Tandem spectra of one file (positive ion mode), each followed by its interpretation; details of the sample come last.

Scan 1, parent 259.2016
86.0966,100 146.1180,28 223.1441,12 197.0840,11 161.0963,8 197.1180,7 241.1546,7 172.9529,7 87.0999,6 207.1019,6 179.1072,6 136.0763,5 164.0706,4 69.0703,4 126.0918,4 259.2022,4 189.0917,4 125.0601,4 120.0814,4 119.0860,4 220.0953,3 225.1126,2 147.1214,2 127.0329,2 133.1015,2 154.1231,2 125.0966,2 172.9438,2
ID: Likely formula C13H26N2O3 ([M+H]+, ion C13H27N2O3+). Likely class: Carboxylic acids and derivatives. Elutes at 2.6 min.
Fragment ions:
- 259.2022 precursor
- 146.1180 C7H16NO2+
- 136.0763 C8H10NO+
- 126.0918 C7H12NO+
- 86.0966 C5H12N+
- 69.0703 C5H9+

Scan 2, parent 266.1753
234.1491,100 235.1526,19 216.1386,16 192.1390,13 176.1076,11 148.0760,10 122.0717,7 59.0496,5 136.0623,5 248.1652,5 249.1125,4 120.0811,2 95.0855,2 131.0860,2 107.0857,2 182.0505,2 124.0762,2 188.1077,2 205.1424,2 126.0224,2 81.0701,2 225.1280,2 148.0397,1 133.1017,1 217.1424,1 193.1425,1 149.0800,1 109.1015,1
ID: Composition C15H24NO3+; not identified further. Elutes at 2.6 min.
Fragment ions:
- 248.1652 C15H22NO2+
- 234.1491 C14H20NO2+
- 216.1386 C14H18NO+
- 192.1390 C12H18NO+
- 176.1076 C11H14NO+
- 148.0760 C9H10NO+
- 59.0496 C3H7O+

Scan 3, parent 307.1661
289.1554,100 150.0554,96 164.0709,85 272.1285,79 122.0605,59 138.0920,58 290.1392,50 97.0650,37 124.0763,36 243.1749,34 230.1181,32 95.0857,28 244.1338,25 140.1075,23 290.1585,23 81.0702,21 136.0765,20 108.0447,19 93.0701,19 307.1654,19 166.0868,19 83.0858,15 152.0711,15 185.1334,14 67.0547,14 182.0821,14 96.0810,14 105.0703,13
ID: Composition C16H23N2O4+; not identified further. Elutes at 2.9 min.
Fragment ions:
- 307.1654 precursor
- 290.1392 C16H20NO4+
- 289.1554 C16H21N2O3+
- 272.1285 C16H18NO3+
- 244.1338 C15H18NO2+
- 230.1181 C14H16NO2+
- 185.1334 C14H17+
- 182.0821 C9H12NO3+
- 166.0868 C9H12NO2+
- 164.0709 C9H10NO2+
- 152.0711 C8H10NO2+
- 150.0554 C8H8NO2+
- 140.1075 C8H14NO+
- 138.0920 C8H12NO+
- 136.0765 C8H10NO+
- 124.0763 C7H10NO+
- 122.0605 C7H8NO+
- 108.0447 C6H6NO+
- 105.0703 C8H9+
- 97.0650 C6H9O+
- 96.0810 C6H10N+
- 95.0857 C7H11+
- 93.0701 C7H9+
- 83.0858 C6H11+
- 81.0702 C6H9+
- 67.0547 C5H7+

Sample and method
Organism: Mus musculus
Instrument: Q-Exactive
Preparation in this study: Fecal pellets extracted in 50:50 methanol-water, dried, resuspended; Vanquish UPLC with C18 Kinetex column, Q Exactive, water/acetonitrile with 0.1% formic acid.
Material: feces
Title: assorted dataset
MassIVE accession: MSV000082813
